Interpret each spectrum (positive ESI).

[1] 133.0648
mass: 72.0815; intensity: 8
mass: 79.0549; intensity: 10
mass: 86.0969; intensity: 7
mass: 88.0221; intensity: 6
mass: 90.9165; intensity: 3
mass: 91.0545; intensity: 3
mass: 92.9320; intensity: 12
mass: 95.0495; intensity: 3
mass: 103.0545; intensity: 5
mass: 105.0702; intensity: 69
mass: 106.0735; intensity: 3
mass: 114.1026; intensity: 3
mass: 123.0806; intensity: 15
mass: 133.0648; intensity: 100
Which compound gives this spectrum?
The ion is C9H9O+. (p = 1.00). tR 2.6 min.
Peak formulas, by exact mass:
  79.0549 C6H7+ (C3H2O lost)
  91.0545 C7H7+ (C2H2O lost)
  103.0545 C8H7+ (CH2O lost)
  105.0702 C8H9+ (CO lost)
  133.0648 precursor

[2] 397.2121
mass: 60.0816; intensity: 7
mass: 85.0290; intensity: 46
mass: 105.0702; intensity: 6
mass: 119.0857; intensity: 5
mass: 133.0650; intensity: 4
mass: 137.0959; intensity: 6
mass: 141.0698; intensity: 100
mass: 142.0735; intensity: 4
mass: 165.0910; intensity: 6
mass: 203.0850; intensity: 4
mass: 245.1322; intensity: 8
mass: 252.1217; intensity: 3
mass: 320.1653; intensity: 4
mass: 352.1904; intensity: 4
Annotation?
C23H29N2O4+; most likely C23H25NO4 as [M+NH4]+. No structure assigned. (p = 0.91). tR 2.6 min.
Peak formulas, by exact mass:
  60.0816 C3H10N+
  85.0290 C4H5O2+
  105.0702 C8H9+
  119.0857 C9H11+
  137.0959 C9H13O+
  141.0698 C11H9+
  165.0910 C10H13O2+
  320.1653 C21H22NO2+ (C2H7NO2 lost)

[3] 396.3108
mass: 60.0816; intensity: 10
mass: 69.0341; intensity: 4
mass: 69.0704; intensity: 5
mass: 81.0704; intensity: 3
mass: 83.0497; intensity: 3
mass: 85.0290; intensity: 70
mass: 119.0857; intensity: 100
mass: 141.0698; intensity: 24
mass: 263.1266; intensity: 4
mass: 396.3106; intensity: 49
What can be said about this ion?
Lipid: CAR 16:2 (C23H41NO4, [M+H]+). Double-bond position and branching are not determined. tR 2.6 min.
Peak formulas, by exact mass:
  60.0816 C3H10N+
  69.0704 C5H9+
  85.0290 C4H5O2+
  119.0857 C9H11+
  141.0698 C11H9+
  396.3106 precursor

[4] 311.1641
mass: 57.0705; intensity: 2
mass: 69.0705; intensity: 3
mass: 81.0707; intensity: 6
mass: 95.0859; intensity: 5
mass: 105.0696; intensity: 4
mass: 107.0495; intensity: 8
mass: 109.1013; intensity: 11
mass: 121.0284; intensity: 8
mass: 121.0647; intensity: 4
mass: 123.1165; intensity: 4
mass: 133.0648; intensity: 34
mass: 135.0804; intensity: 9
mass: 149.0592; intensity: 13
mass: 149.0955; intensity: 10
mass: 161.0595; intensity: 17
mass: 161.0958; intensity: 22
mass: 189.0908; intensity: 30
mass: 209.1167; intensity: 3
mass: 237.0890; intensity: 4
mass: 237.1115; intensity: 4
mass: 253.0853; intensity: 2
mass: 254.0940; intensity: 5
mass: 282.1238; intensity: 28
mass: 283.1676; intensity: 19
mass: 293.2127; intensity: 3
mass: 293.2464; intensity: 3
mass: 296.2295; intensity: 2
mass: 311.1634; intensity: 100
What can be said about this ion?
The ion is C20H23O3+. (p = 0.98). tR 2.7 min.
Peak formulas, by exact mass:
  57.0705 C4H9+
  69.0705 C5H9+
  81.0707 C6H9+
  95.0859 C7H11+
  105.0696 C8H9+
  107.0495 C7H7O+
  109.1013 C8H13+
  121.0284 C7H5O2+
  121.0647 C8H9O+
  123.1165 C9H15+
  133.0648 C9H9O+
  135.0804 C9H11O+
  149.0592 C9H9O2+
  161.0595 C10H9O2+
  161.0958 C11H13O+
  189.0908 C12H13O2+
  254.0940 C16H14O3+•
  311.1634 precursor

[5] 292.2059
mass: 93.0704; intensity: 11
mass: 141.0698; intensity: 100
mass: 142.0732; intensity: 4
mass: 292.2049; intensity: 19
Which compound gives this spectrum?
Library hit: Terbinafine; C21H25N; [M+H]+; CN(CC=CC#CC(C)(C)C)Cc1cccc2ccccc12. tR 2.7 min.
Peak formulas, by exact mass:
  93.0704 C7H9+
  141.0698 C11H9+ (piece *Cc1cccc2ccccc12)
  292.2049 precursor

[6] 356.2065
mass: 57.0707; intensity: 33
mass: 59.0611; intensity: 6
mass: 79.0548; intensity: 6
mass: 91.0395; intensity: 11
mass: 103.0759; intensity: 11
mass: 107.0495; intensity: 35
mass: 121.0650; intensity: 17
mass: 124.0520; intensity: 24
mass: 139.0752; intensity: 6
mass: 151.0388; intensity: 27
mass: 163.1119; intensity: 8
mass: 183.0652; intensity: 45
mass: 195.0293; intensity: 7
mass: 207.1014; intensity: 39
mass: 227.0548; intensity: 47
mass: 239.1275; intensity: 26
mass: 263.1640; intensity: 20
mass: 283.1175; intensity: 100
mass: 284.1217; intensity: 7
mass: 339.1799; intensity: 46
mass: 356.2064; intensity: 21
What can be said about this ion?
C18H30NO6+; most likely C18H26O6 as [M+NH4]+. No structure assigned. (p = 0.96). tR 2.8 min.
Peak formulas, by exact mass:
  57.0707 C4H9+
  79.0548 C6H7+
  91.0395 C3H7O3+
  103.0759 C5H11O2+
  107.0495 C7H7O+
  121.0650 C8H9O+
  124.0520 C7H8O2+•
  139.0752 C8H11O2+
  151.0388 C8H7O3+
  163.1119 C11H15O+
  183.0652 C9H11O4+
  195.0293 C9H7O5+
  207.1014 C12H15O3+
  227.0548 C10H11O6+
  263.1640 C16H23O3+ (C2H7NO3 lost)
  283.1175 C14H19O6+ (C4H11N lost)
  356.2064 precursor

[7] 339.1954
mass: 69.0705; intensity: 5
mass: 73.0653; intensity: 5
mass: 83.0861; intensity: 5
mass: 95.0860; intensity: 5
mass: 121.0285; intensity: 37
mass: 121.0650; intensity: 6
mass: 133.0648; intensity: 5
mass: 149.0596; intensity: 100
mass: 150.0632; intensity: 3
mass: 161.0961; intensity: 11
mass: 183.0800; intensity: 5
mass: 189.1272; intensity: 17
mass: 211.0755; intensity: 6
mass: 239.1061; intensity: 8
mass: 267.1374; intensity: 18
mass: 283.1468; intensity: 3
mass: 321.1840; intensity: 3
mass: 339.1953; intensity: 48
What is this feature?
The ion is C22H27O3+. (p = 0.98). tR 3.2 min.
Peak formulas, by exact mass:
  69.0705 C5H9+
  73.0653 C4H9O+
  83.0861 C6H11+
  95.0860 C7H11+
  121.0285 C7H5O2+
  121.0650 C8H9O+
  133.0648 C9H9O+
  149.0596 C9H9O2+
  161.0961 C11H13O+
  183.0800 C13H11O+
  189.1272 C13H17O+
  211.0755 C14H11O2+
  339.1953 precursor

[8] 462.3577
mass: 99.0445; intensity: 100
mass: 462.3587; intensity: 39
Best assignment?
Best ion formula, uncertain: C28H48NO4+. (p = 0.86). tR 3.5 min.
Peak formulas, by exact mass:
  99.0445 C5H7O2+
  462.3587 precursor

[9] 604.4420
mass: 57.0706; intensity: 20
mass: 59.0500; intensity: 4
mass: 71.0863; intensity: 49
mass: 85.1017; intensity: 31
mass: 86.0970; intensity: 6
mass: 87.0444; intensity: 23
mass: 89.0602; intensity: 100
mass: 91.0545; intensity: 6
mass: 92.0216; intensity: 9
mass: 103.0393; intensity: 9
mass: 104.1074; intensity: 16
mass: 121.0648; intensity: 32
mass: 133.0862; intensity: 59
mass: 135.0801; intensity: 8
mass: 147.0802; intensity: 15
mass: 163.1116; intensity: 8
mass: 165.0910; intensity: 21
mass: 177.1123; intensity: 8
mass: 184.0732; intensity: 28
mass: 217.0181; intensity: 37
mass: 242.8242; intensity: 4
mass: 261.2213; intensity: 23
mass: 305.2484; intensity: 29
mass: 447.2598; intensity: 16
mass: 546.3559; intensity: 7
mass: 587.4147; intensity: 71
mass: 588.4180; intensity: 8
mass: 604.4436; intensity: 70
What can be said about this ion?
C32H62NO9+; most likely C32H58O9 as [M+NH4]+. No structure assigned. Likely class: Phenol ethers. (p = 0.97). tR 3.7 min.
Peak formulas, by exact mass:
  57.0706 C4H9+
  59.0500 C3H7O+
  71.0863 C5H11+
  85.1017 C6H13+
  87.0444 C4H7O2+
  91.0545 C7H7+
  103.0393 C4H7O3+
  121.0648 C8H9O+
  135.0801 C9H11O+
  147.0802 C10H11O+
  163.1116 C11H15O+
  165.0910 C10H13O2+
  184.0732 C9H12O4+•
  261.2213 C18H29O+
  305.2484 C20H33O2+
  447.2598 C22H39O9+
  604.4436 precursor
Candidates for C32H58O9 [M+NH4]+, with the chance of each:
  CCCCCCCCCCc1ccc(OCCOCCOCCOCCOCCOCCOCCOCCO)cc1 (in silico) (0.19)
  other (0.81)

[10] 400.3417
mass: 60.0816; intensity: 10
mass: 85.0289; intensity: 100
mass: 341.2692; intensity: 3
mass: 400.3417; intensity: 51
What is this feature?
[M+H]+ of CAR 16:0, C23H45NO4 (rule-based lipid annotation). tR 3.9 min.
Peak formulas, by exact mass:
  60.0816 C3H10N+
  85.0289 C4H5O2+
  400.3417 precursor

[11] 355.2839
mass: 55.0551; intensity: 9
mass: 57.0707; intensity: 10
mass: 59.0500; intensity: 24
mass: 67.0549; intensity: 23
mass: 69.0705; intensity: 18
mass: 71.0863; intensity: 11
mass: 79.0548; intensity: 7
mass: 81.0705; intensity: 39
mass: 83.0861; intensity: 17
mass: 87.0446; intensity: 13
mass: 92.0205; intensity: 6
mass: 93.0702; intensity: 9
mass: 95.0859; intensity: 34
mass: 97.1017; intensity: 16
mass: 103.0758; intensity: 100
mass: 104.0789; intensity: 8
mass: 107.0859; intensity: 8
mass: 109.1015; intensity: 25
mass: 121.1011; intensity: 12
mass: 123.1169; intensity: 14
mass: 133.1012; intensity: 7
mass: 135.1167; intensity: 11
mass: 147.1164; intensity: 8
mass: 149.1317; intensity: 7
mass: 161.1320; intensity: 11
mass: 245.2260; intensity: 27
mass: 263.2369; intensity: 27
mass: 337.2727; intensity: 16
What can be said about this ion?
C21H39O4+; most likely C21H38O4 as [M+H]+. No structure assigned. (p = 0.90). tR 4.7 min.
Peak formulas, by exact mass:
  55.0551 C4H7+
  57.0707 C4H9+
  59.0500 C3H7O+
  67.0549 C5H7+
  69.0705 C5H9+
  71.0863 C5H11+
  79.0548 C6H7+
  81.0705 C6H9+
  83.0861 C6H11+
  87.0446 C4H7O2+
  93.0702 C7H9+
  95.0859 C7H11+
  97.1017 C7H13+
  103.0758 C5H11O2+
  107.0859 C8H11+
  109.1015 C8H13+
  121.1011 C9H13+
  123.1169 C9H15+
  133.1012 C10H13+
  135.1167 C10H15+
  147.1164 C11H15+
  161.1320 C12H17+
  263.2369 C18H31O+ (C3H8O3 lost)

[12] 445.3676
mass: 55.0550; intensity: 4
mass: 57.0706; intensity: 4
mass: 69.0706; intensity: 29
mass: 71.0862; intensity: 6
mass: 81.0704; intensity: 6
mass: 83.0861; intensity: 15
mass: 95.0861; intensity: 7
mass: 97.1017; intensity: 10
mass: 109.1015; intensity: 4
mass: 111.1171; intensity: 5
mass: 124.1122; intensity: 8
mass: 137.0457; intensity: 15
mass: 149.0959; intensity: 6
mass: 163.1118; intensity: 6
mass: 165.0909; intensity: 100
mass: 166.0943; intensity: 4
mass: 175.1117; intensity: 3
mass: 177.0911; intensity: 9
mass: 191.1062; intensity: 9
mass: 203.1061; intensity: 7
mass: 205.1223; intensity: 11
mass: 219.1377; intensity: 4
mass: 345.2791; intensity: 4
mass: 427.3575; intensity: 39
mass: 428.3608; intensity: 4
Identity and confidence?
The ion is C29H49O3+. (p = 1.00). tR 4.7 min.
Peak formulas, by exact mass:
  55.0550 C4H7+
  69.0706 C5H9+
  71.0862 C5H11+
  81.0704 C6H9+
  83.0861 C6H11+
  95.0861 C7H11+
  97.1017 C7H13+
  109.1015 C8H13+
  111.1171 C8H15+
  149.0959 C10H13O+
  163.1118 C11H15O+
  165.0909 C10H13O2+
  177.0911 C11H13O2+
  205.1223 C13H17O2+
  427.3575 C29H47O2+ (H2O lost)

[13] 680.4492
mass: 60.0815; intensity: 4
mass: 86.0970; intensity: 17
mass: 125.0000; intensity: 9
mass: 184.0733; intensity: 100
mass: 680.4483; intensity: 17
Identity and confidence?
The ion is C34H67NO10P+. (p = 0.99). tR 4.9 min.
Peak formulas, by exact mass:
  86.0970 C5H12N+
  125.0000 C2H6O4P+
  184.0733 C5H15NO4P+
  680.4483 precursor

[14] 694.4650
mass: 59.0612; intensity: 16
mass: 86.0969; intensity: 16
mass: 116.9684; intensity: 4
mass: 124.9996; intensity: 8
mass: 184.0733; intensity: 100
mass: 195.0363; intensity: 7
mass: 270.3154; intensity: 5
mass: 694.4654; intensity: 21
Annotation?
[M]+ of PC 27:1;O2, C35H69NO10P. (p = 0.91). tR 5.3 min.
Peak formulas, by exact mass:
  86.0969 C5H12N+
  124.9996 C2H6O4P+
  184.0733 C5H15NO4P+
  694.4654 precursor

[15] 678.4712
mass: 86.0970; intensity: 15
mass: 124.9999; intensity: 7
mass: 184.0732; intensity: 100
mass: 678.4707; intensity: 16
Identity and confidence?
The ion is C35H69NO9P+. (p = 0.98). tR 5.7 min.
Peak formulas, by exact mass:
  86.0970 C5H12N+
  124.9999 C2H6O4P+
  184.0732 C5H15NO4P+
  678.4707 precursor

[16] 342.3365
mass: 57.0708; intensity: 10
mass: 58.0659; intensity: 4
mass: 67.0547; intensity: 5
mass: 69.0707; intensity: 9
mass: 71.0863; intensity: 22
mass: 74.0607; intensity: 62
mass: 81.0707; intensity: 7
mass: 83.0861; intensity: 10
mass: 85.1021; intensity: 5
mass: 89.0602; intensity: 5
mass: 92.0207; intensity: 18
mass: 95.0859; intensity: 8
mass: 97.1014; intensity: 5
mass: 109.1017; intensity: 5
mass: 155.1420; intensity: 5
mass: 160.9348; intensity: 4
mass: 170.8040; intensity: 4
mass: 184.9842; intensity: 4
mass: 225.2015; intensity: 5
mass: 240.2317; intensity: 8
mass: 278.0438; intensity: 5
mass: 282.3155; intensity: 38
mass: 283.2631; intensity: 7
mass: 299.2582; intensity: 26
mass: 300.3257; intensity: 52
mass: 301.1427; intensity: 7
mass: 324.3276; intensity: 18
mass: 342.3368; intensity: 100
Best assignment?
The ion is C21H44NO2+. (p = 0.99). tR 6.4 min.
Peak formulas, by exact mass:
  57.0708 C4H9+
  58.0659 C3H8N+
  67.0547 C5H7+
  69.0707 C5H9+
  71.0863 C5H11+
  74.0607 C3H8NO+
  81.0707 C6H9+
  83.0861 C6H11+
  85.1021 C6H13+
  95.0859 C7H11+
  97.1014 C7H13+
  109.1017 C8H13+
  282.3155 C19H40N+ (C2H4O2 lost)
  283.2631 C18H35O2+ (C3H9N lost)
  324.3276 C21H42NO+ (H2O lost)
  342.3368 precursor

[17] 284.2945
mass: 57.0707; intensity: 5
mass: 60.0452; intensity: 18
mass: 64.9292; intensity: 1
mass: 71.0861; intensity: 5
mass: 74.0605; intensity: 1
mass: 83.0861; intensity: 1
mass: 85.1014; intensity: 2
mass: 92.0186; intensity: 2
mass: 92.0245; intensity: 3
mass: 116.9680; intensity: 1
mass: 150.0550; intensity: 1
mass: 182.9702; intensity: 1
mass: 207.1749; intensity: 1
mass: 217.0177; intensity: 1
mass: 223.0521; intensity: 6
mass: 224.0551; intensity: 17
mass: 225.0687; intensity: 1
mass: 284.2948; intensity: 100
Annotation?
C18H38NO+; most likely C18H37NO as [M+H]+. No structure assigned. (p = 0.95). tR 7.0 min.
Peak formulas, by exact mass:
  57.0707 C4H9+
  60.0452 C2H6NO+
  71.0861 C5H11+
  74.0605 C3H8NO+
  83.0861 C6H11+
  85.1014 C6H13+
  284.2948 precursor
Candidates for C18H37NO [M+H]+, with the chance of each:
  N-hexadecylacetamide, CCCCCCCCCCCCCCCCNC(C)=O (0.23)
  other (0.77)

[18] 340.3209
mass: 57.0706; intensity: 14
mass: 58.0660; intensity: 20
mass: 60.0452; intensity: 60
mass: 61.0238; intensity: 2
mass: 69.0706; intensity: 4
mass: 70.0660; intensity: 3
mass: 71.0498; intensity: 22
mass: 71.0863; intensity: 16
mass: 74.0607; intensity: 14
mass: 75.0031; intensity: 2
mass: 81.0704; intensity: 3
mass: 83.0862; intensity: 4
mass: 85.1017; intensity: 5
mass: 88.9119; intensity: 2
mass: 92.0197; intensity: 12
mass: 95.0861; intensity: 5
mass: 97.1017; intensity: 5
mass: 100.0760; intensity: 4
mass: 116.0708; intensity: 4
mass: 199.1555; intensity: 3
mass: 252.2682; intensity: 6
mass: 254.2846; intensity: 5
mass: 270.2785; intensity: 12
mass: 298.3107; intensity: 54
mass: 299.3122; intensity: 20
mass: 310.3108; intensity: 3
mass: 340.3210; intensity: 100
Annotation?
The ion is C21H42NO2+. (p = 0.99). tR 7.2 min.
Peak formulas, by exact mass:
  57.0706 C4H9+
  58.0660 C3H8N+
  60.0452 C2H6NO+
  69.0706 C5H9+
  70.0660 C4H8N+
  71.0498 C4H7O+
  71.0863 C5H11+
  74.0607 C3H8NO+
  81.0704 C6H9+
  83.0862 C6H11+
  85.1017 C6H13+
  95.0861 C7H11+
  97.1017 C7H13+
  100.0760 C5H10NO+
  116.0708 C5H10NO2+
  254.2846 C17H36N+ (C4H6O2 lost)
  298.3107 C19H40NO+ (C2H2O lost)
  310.3108 C20H40NO+ (CH2O lost)
  340.3210 precursor

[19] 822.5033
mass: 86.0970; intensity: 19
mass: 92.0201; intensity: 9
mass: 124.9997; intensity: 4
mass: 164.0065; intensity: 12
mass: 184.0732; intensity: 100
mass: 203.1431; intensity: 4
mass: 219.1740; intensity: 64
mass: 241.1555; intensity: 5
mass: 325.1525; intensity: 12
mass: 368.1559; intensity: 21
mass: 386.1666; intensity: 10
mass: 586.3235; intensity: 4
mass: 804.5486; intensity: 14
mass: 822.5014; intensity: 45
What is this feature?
Level 3: PC 40:12 | C48H72NO8P | [M+H]+. Sum composition; the individual chains are not resolved. tR 8.3 min.
Peak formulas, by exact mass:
  86.0970 C5H12N+
  184.0732 C5H15NO4P+
  203.1431 C14H19O+
  822.5014 precursor

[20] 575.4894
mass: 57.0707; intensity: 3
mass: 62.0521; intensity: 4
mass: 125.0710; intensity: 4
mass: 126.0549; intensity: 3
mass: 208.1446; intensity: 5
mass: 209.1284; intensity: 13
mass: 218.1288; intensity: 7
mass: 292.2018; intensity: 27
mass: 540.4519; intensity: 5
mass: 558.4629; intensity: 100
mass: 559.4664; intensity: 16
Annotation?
C34H63N4O3+; most likely C34H59N3O3 as [M+NH4]+. No structure assigned. (p = 0.92). tR 8.7 min.
Peak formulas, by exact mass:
  208.1446 C11H18N3O+
  209.1284 C11H17N2O2+
  218.1288 C12H16N3O+
  558.4629 C34H60N3O3+ (NH3 lost)
Candidates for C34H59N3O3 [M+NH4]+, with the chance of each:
  CCCCCCCCCCCCCCCCCC(=O)Nc1cc(NC(=O)C(C)(C)C)cc(NC(=O)C(C)(C)C)c1 (in silico) (0.17)
  other (0.83)

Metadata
Sample origin: Homo sapiens
MS platform: Q-Exactive MS
Study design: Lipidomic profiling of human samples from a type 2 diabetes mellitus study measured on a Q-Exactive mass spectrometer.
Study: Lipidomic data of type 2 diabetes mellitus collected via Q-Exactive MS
Keywords: metabolomics
